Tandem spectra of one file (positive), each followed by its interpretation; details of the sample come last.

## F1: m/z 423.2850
STRONG: m/z 83.0606 [C4H7N2+] 84.0446 [C4H6NO+] 102.0551 [C4H8NO2+] 129.0659 [C5H9N2O2+] 130.0500 [C5H8NO3+] 147.0766 [C5H11N2O3+] 277.2165 [C18H29O2+] 423.2829 [C23H39N2O5+ precursor]
MEDIUM: m/z 81.0701 [C6H9+] 101.0711 [C4H9N2O+] 151.1119 170.1174 378.2643 406.2563
Interpretation: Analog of FA 18:2 amide of glutamine; mass difference +13.9793, +O -H2. (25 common, 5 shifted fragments) Likely C23H38N2O5, observed as [M+H]+. Most simply CH2 oxidized to a carbonyl, position undetermined. The scaffold is a hypothesis. Elutes at 328 s.

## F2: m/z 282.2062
STRONG: m/z 86.0966 [C5H12N+] 132.1020 [C6H14NO2+]
MEDIUM: m/z 67.0546 [C5H7+] 81.0701 [C6H9+] 107.0856 [C8H11+] 109.1013 [C8H13+] 123.1169 [C9H15+] 133.1013 [C10H13+] 226.2169 [C14H28NO+ loss of C2O2] 236.2012 [C15H26NO+ loss of CH2O2] 282.2067 [C16H28NO3+ precursor]
WEAK: m/z 91.0543 105.0700 151.1121 [C10H15O+]
Interpretation: Ion C16H28NO3+, likely [M+H]+ of C16H27NO3; structure open. Elutes at 330 s.

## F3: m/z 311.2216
STRONG: m/z 55.0184 [C3H3O+] 81.0702 [C6H9+] 95.0857 [C7H11+] 97.0649 [C6H9O+] 121.1013 [C9H13+] 311.2226 [C18H31O4+ precursor]
MEDIUM: m/z 67.0547 [C5H7+] 69.0703 [C5H9+] 93.0700 [C7H9+] 109.1013 [C8H13+] 135.1169 [C10H15+] 145.1013 [C11H13+] 251.2008 [C16H27O2+ loss of C2H4O2] 275.2008 [C18H27O2+ loss of 2 H2O]
Interpretation: The ion is C18H31O4+. Elutes at 330 s.

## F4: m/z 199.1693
STRONG: m/z 55.0548 [C4H7+] 57.0704 [C4H9+] 69.0703 [C5H9+] 73.0287 [C3H5O2+] 81.0701 [C6H9+] 83.0857 [C6H11+] 93.0700 [C7H9+] 95.0856 [C7H11+] 97.0650 [C6H9O+] 97.1014 [C7H13+] 107.0856 [C8H11+ loss of C4H12O2] 121.1013 [C9H13+ loss of C3H10O2] 163.1483 [C12H19+ loss of 2 H2O] 181.1587 [C12H21O+ loss of H2O]
Interpretation: The ion is C12H23O2+. Elutes at 331 s.

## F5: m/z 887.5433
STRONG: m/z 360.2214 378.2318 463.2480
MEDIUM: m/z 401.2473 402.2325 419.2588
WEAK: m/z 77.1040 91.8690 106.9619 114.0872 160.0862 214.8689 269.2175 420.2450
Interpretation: Not annotated. Elutes at 332 s.

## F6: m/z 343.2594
STRONG: m/z 129.0659 [C5H9N2O2+] 130.0500 [C5H8NO3+] 147.0765 [C5H11N2O3+]
MEDIUM: m/z 83.0606 [C4H7N2+] 84.0446 [C4H6NO+] 101.0711 [C4H9N2O+] 214.2167 [C13H28NO+]
WEAK: m/z 57.0704 71.0859 83.0857 95.0856 97.1013 [C7H13+] 109.1013 [C8H13+] 123.1170
Interpretation: Ion C18H35N2O4+, likely [M+H]+ of C18H34N2O4; structure open. Elutes at 332 s.

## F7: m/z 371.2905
STRONG: m/z 84.0810 [C5H10N+] 126.0915 [C7H12NO+] 189.1236 [C8H17N2O3+]
MEDIUM: m/z 143.1181 [C7H15N2O+]
WEAK: m/z 130.0863 353.2798 371.2908 [C20H39N2O4+ precursor]
Interpretation: Ion C20H39N2O4+, likely [M+H]+ of C20H38N2O4; structure open. Elutes at 333 s.
Chance of each structure for C20H38N2O4 [M+H]+: 2-acetamido-6-(dodecanoylamino)hexanoic acid, CCCCCCCCCCCC(=O)NCCCCC(NC(C)=O)C(=O)O: 0.35; CCCCCCCCCCCC(=O)NC(CCCCNC(C)=O)C(=O)O (in silico): 0.15; not listed: 0.50

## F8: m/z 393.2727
STRONG: m/z 393.2728 [C20H38N2NaO4+ precursor]
MEDIUM: m/z 84.0810 [C5H10N+] 126.0914 [C7H12NO+] 165.1000 [C7H14N2NaO+] 166.0840 [C7H13NNaO2+] 211.1055 [C8H16N2NaO3+]
WEAK: m/z 121.1013 143.1180 [C7H15N2O+] 150.0890 189.1235 [C8H17N2O3+] 205.1589 [C14H21O+] 308.1899 375.2635 [C20H36N2NaO3+ loss of H2O]
Interpretation: Ion C20H38N2NaO4+, likely [M+Na]+ of C20H38N2O4; structure open. Elutes at 334 s.
Chance of each structure for C20H38N2O4 [M+Na]+: CCCCCCCCCCCC(=O)NC(CCCCNC(C)=O)C(=O)O (in silico): 0.21; not listed: 0.79

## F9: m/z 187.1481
STRONG: m/z 131.0856 [C10H11+ loss of C4H8] 145.1013 [C11H13+ loss of C3H6] 187.1483 [C14H19+ precursor]
MEDIUM: m/z 105.0700 [C8H9+ loss of C6H10] 117.0700 [C9H9+ loss of C5H10] 119.0856 [C9H11+ loss of C5H8] 159.1170 [C12H15+ loss of C2H4]
WEAK: m/z 79.0544 [C6H7+] 81.0701 [C6H9+] 91.0543 [C7H7+ loss of C7H12] 93.0700 [C7H9+ loss of C7H10] 95.0856 [C7H11+ loss of C7H8] 107.0856 [C8H11+ loss of C6H8] 133.1013 [C10H13+ loss of C4H6]
Interpretation: The ion is C14H19+. Elutes at 335 s.

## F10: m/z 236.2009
STRONG: m/z 86.0966 [C5H12N+] 180.1384 [C11H18NO+ loss of C4H8] 236.2011 [C15H26NO+ precursor]
MEDIUM: m/z 55.0548 [C4H7+] 67.0546 [C5H7+] 69.0703 [C5H9+] 81.0701 [C6H9+] 84.0446 [C4H6NO+] 140.1071 [C8H14NO+ loss of C7H12]
WEAK: m/z 95.0856 109.1013 123.1170 124.0760 [C7H10NO+] 133.1013 [C10H13+]
Interpretation: Tentative composition C15H26NO+. Elutes at 336 s.

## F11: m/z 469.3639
STRONG: m/z 84.0810 [C5H10N+] 126.0915 [C7H12NO+] 189.1236 [C8H17N2O3+]
MEDIUM: m/z 143.1181 [C7H15N2O+] 451.3532 [C26H47N2O4+ loss of H2O]
WEAK: m/z 129.1022 130.0865 433.3430 [C26H45N2O3+ loss of 2 H2O]
Interpretation: Tentative composition C26H49N2O5+. Elutes at 337 s.

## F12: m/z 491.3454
STRONG: m/z 165.1001 [C7H14N2NaO+] 166.0841 [C7H13NNaO2+] 211.1058 [C8H16N2NaO3+] 473.3352 [C26H46N2NaO4+ loss of H2O] 491.3462 [C26H48N2NaO5+ precursor]
WEAK: m/z 105.0336 150.0892 202.8335 321.2421 341.0448 353.0993
Interpretation: Ion C26H48N2NaO5+, likely [M+Na]+ of C26H48N2O5; structure open. Elutes at 338 s.

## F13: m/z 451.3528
STRONG: m/z 84.0810 [C5H10N+] 126.0915 [C7H12NO+] 189.1236 [C8H17N2O3+]
MEDIUM: m/z 143.1181 [C7H15N2O+] 152.0320
WEAK: m/z 123.0528 129.1023 130.0863 151.0480 169.0587 304.2619 433.3488 434.2875
Interpretation: The ion is C26H47N2O4+. Likely class: Carboxylic acids and derivatives. Elutes at 338 s.

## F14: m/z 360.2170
STRONG: m/z 136.0759 [C8H10NO+] 165.0549 [C9H9O3+] 182.0815 [C9H12NO3+] 314.2118 [C20H28NO2+ loss of CH2O2]
MEDIUM: m/z 67.0546 [C5H7+] 81.0702 [C6H9+] 95.0857 [C7H11+] 107.0493 [C7H7O+] 109.1013 [C8H13+] 119.0493 [C8H7O+] 123.0441 [C7H7O2+] 147.0442 [C9H7O2+] 161.1327 [C12H17+] 360.2183 [C21H30NO4+ precursor]
Interpretation: FA 12:2 amide of tyrosine, C21H29NO4, [M+H]+ (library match). Elutes at 339 s.

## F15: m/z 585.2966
STRONG: m/z 487.3206 [C25H47N2O5S+ loss of H3PO4]
MEDIUM: m/z 69.0702 [C5H9+] 124.0759 [C7H10NO+] 142.0864 [C7H12NO2+] 159.0590 [C6H11N2OS+] 183.0415 [C5H12O5P+] 184.0970 [C9H14NO3+] 191.1795 [C14H23+] 209.1906 [C14H25O+] 227.2014 [C14H27O2+] 287.2045 [C16H31O2S+] 469.3095
WEAK: m/z 95.0858 [C7H11+] 109.1016 [C8H13+]
Interpretation: Ion C25H50N2O9PS+, likely [M+H]+ of C25H49N2O9PS; structure open. Elutes at 339 s.
Chance of each structure for C25H49N2O9PS [M+H]+: CCCCCCCCCCCC(O)CC(=O)SCCNC(=O)CCNC(=O)C(O)C(C)(C)COP(=O)(O)O: 0.15; CC(C)(COP(=O)(O)O)C(O)C(=O)NCCC(=O)NCCSC(=O)CCCCCCCCCCCCCO (in silico): 0.11; not listed: 0.74

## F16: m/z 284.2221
STRONG: m/z 86.0966 [C5H12N+] 132.1020 [C6H14NO2+]
MEDIUM: m/z 69.0703 [C5H9+] 93.0700 [C7H9+] 135.1169 [C10H15+] 284.2222 [C16H30NO3+ precursor]
WEAK: m/z 67.0546 79.0544 81.0701 83.0857 97.0649 107.0856 [C8H11+] 153.1274 238.2168 [C15H28NO+ loss of CH2O2]
Interpretation: Ion C16H30NO3+, likely [M+H]+ of C16H29NO3; structure open. Likely class: Carboxylic acids and derivatives. Elutes at 339 s.

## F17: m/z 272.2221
STRONG: m/z 86.0966 [C5H12N+] 132.1021 [C6H14NO2+]
MEDIUM: m/z 57.0704 [C4H9+] 71.0859 [C5H11+] 72.0811 [C4H10N+] 118.0863 [C5H12NO2+] 141.1275 [C9H17O+]
WEAK: m/z 67.0547 69.0703 81.0701 [C6H9+] 123.1168 226.2168
Interpretation: Ion C15H30NO3+, likely [M+H]+ of C15H29NO3; structure open. Elutes at 340 s.
Chance of each structure for C15H29NO3 [M+H]+: Leu-C9:0, CCCCCCCCC(=O)NC(CC(C)C)C(=O)O (in silico): 0.12; 4-methyl-2-(7-methyloctanoylamino)pentanoic acid, CC(C)CCCCCC(=O)NC(CC(C)C)C(=O)O: 0.04; not listed: 0.84

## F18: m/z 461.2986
STRONG: m/z 443.2886 [C24H40N2NaO4+ loss of H2O] 461.2993 [C24H42N2NaO5+ precursor]
MEDIUM: m/z 123.0530 [C4H8N2NaO+] 151.0481 [C5H8N2NaO2+] 152.0320 [C5H7NNaO3+] 169.0586 [C5H10N2NaO3+] 426.2620
WEAK: m/z 124.0371 223.0694 296.2353 314.2451 [C19H33NNaO+] 398.2683 444.2716 [C24H39NNaO5+ loss of NH3]
Interpretation: Ion C24H42N2NaO5+, likely [M+Na]+ of C24H42N2O5; structure open. Elutes at 340 s.

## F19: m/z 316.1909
STRONG: m/z 120.0809 [C8H10N+] 166.0865 [C9H12NO2+] 270.1856 [C18H24NO+ loss of CH2O2]
MEDIUM: m/z 67.0546 [C5H7+] 72.0811 [C4H10N+] 81.0701 [C6H9+] 118.0864 [C5H12NO2+] 133.1013 [C10H13+] 316.1912 [C19H26NO3+ precursor]
WEAK: m/z 91.0543 [C7H7+] 107.0856 [C8H11+] 123.1169 [C9H15+] 146.0602 [C9H8NO+] 151.1119 [C10H15O+]
Interpretation: Lipid FA 10:2 amide of phenylalanine (C19H25NO3, [M+H]+), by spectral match. Elutes at 342 s.

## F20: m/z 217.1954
STRONG: m/z 133.1013 [C10H13+ loss of C6H12] 147.1170 [C11H15+ loss of C5H10] 217.1956 [C16H25+ precursor]
MEDIUM: m/z 81.0702 [C6H9+] 91.0543 [C7H7+] 93.0701 [C7H9+] 95.0857 [C7H11+] 105.0700 [C8H9+] 109.1013 [C8H13+] 119.0857 [C9H11+ loss of C7H14] 121.1013 [C9H13+ loss of C7H12] 135.1169 [C10H15+ loss of C6H10] 161.1327 [C12H17+ loss of C4H8] 175.1485 [C13H19+ loss of C3H6]
Interpretation: The ion is C16H25+. Elutes at 342 s.

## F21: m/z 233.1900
STRONG: m/z 81.0701 [C6H9+] 93.0700 [C7H9+] 121.1013 [C9H13+] 135.1169 [C10H15+ loss of C6H10O] 215.1797 [C16H23+ loss of H2O] 233.1904 [C16H25O+ precursor]
MEDIUM: m/z 67.0546 [C5H7+] 79.0545 [C6H7+] 95.0856 [C7H11+] 107.0856 [C8H11+] 131.0857 [C10H11+] 133.1014 [C10H13+] 149.1326 [C11H17+ loss of C5H8O] 159.1171 [C12H15+ loss of C4H10O]
Interpretation: The ion is C16H25O+. Elutes at 343 s.

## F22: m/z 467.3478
STRONG: m/z 84.0810 [C5H10N+] 126.0915 [C7H12NO+] 189.1236 [C8H17N2O3+]
MEDIUM: m/z 143.1181 [C7H15N2O+]
WEAK: m/z 71.0859 99.0806 129.1023 130.0864 147.1170 279.2326 296.2587 449.3385 467.3485 [C26H47N2O5+ precursor]
Interpretation: Tentative composition C26H47N2O5+. Elutes at 345 s.

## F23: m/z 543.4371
STRONG: m/z 72.0811 [C4H10N+] 118.0864 [C5H12NO2+]
MEDIUM: m/z 155.1435 [C10H19O+] 226.2169 [C14H28NO+] 272.2222 [C15H30NO3+]
WEAK: m/z 55.0549 57.0707 71.0858 [C5H11+] 81.0704 85.1016 91.8658 95.0859 254.2134 272.2493
Interpretation: The ion is C30H59N2O6+. Elutes at 346 s.
Chance of each structure for C15H29NO3 [2M+H]+: 2-(decanoylamino)pentanoic acid, CCCCCCCCCC(=O)NC(CCC)C(=O)O: 0.28; Val-C10:0, CCCCCCCCCC(=O)NC(C(=O)O)C(C)C (in silico): 0.05; not listed: 0.67

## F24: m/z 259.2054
STRONG: m/z 71.0859 [C5H11+] 145.1014 [C11H13+] 241.1955 [C18H25+ loss of H2O] 259.2060 [C18H27O+ precursor]
MEDIUM: m/z 99.0806 [C6H11O+] 105.0700 [C8H9+] 117.0700 [C9H9+] 133.1011 [C10H13+] 143.0858 [C11H11+] 157.1015 [C12H13+] 159.1170 [C12H15+] 161.1327 [C12H17+ loss of C6H10O] 171.1170 [C13H15+ loss of C5H12O] 185.1328 [C14H17+ loss of C4H10O]
Interpretation: The ion is C18H27O+. Elutes at 346 s.

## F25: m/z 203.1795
STRONG: m/z 133.1013 [C10H13+ loss of C5H10] 147.1169 [C11H15+ loss of C4H8] 203.1797 [C15H23+ precursor]
MEDIUM: m/z 81.0701 [C6H9+] 91.0543 [C7H7+] 93.0700 [C7H9+] 95.0856 [C7H11+] 105.0700 [C8H9+ loss of C7H14] 107.0856 [C8H11+ loss of C7H12] 109.1013 [C8H13+ loss of C7H10] 119.0856 [C9H11+ loss of C6H12] 121.1012 [C9H13+ loss of C6H10] 161.1326 [C12H17+ loss of C3H6] 175.1483 [C13H19+ loss of C2H4]
Interpretation: The ion is C15H23+. Elutes at 347 s.

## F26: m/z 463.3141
STRONG: m/z 445.3043 [C24H42N2NaO4+ loss of H2O] 463.3149 [C24H44N2NaO5+ precursor]
MEDIUM: m/z 151.0480 [C5H8N2NaO2+] 152.0321 [C5H7NNaO3+] 169.0586 [C5H10N2NaO3+] 428.2779
WEAK: m/z 123.0529 [C4H8N2NaO+] 124.0369 263.1326 316.2608 [C19H35NNaO+] 446.2893
Interpretation: Ion C24H44N2NaO5+, likely [M+Na]+ of C24H44N2O5; structure open. Elutes at 348 s.
Chance of each structure for C24H44N2O5 [M+Na]+: CCCCCCCCCC(=O)CCCCCCCCC(=O)NC(CCC(N)=O)C(=O)O (in silico): 0.06; C=C(CCCCCCCCCCCCCCCCC(=O)O)NC(CCC(N)=O)C(=O)O: 0.05; not listed: 0.89

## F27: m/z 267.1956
STRONG: m/z 67.0546 [C5H7+] 69.0703 [C5H9+] 81.0701 [C6H9+] 93.0700 [C7H9+] 95.0856 [C7H11+] 107.0856 [C8H11+] 109.0649 [C7H9O+] 109.1013 [C8H13+] 121.1013 [C9H13+] 133.1013 [C10H13+] 135.1169 [C10H15+] 189.1639 [C14H21+ loss of C2H6O3] 249.1853 [C16H25O2+ loss of H2O] 267.1958 [C16H27O3+ precursor]
Interpretation: The ion is C16H27O3+. Elutes at 348 s.

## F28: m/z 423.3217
STRONG: m/z 84.0446 [C4H6NO+] 129.0659 [C5H9N2O2+] 130.0500 [C5H8NO3+] 147.0765 [C5H11N2O3+]
MEDIUM: m/z 67.0546 [C5H7+] 81.0701 [C6H9+] 83.0606 [C4H7N2+] 95.0856 [C7H11+] 101.0710 [C4H9N2O+] 102.0550 [C4H8NO2+] 109.1012 [C8H13+] 259.2422 [C19H31+] 277.2528 [C19H33O+]
WEAK: m/z 121.1012
Interpretation: Ion C24H43N2O4+, likely [M+H]+ of C24H42N2O4; structure open. Elutes at 348 s.

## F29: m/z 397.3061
STRONG: m/z 84.0809 [C5H10N+] 126.0914 [C7H12NO+] 189.1235 [C8H17N2O3+]
MEDIUM: m/z 143.1180 [C7H15N2O+]
WEAK: m/z 129.1023 130.0862 379.2961 397.3066 [C22H41N2O4+ precursor]
Interpretation: Ion C22H41N2O4+, likely [M+H]+ of C22H40N2O4; structure open. Likely class: Carboxylic acids and derivatives. Elutes at 349 s.

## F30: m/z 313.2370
STRONG: m/z 67.0546 [C5H7+] 71.0859 [C5H11+] 72.0811 81.0701 [C6H9+] 95.0856 [C7H11+] 99.0805 [C6H11O+] 118.0863 121.1012 [C9H13+] 145.1013 [C11H13+] 277.2164 [C18H29O2+ loss of 2 H2O]
MEDIUM: m/z 93.0700 [C7H9+] 135.1169 [C10H15+] 161.1327 [C12H17+] 295.2272 [C18H31O3+ loss of H2O]
Interpretation: The ion is C18H33O4+. Elutes at 350 s.
Chance of each structure: 9-hydroxy-9-(4-hydroxy-5-pentyloxolan-2-yl)nonanoic acid, CCCCCC1OC(C(O)CCCCCCCC(=O)O)CC1O as [M+H-H2O]+: 0.07; CCCCCC1OC1CC1OC1CCCCCCCC(=O)O as [M+H]+: 0.05; not listed: 0.88

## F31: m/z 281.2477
STRONG: m/z 55.0547 [C4H7+] 57.0704 [C4H9+] 67.0546 [C5H7+] 69.0702 [C5H9+] 71.0859 [C5H11+] 81.0701 [C6H9+] 83.0857 [C6H11+] 95.0856 [C7H11+] 97.1012 [C7H13+] 109.1012 [C8H13+] 111.1169 [C8H15+] 123.1168 [C9H15+] 133.1012 [C10H13+] 245.2265 [C18H29+ loss of 2 H2O]
Interpretation: The ion is C18H33O2+. Elutes at 350 s.

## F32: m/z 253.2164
STRONG: m/z 57.0704 [C4H9+] 67.0546 [C5H7+] 69.0703 [C5H9+] 71.0859 [C5H11+] 81.0701 [C6H9+] 83.0857 [C6H11+] 95.0856 [C7H11+] 97.1013 [C7H13+] 109.1013 [C8H13+] 121.1013 [C9H13+] 123.1169 [C9H15+] 193.1954 [C14H25+ loss of C2H4O2] 217.1955 [C16H25+ loss of 2 H2O] 235.2060 [C16H27O+ loss of H2O]
Interpretation: The ion is C16H29O2+. Elutes at 351 s.

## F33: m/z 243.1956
STRONG: m/z 81.0701 [C6H9+] 83.0857 [C6H11+] 95.0856 [C7H11+] 109.1013 [C8H13+] 165.1640 [C12H21+ loss of C2H6O3] 183.1745 [C12H23O+ loss of C2H4O2]
MEDIUM: m/z 67.0546 [C5H7+] 69.0703 [C5H9+] 97.1013 [C7H13+] 123.1169 [C9H15+] 131.0855 [C10H11+] 145.1011 [C11H13+ loss of C3H14O3] 159.1171 [C12H15+ loss of C2H12O3] 173.1330 [C13H17+ loss of CH10O3]
Interpretation: The ion is C14H27O3+. Elutes at 351 s.
Chance of each structure for C14H26O3 [M+H]+: [(Z)-12-hydroxydodec-9-enyl] acetate, CC(=O)OCCCCCCCCC=CCCO: 0.15; not listed: 0.85

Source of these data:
Study organism: Bacteria
Acquired on: Q Exactive
Sample metadata: strain: JB182
Data set: Cheese culture extracts 20190516
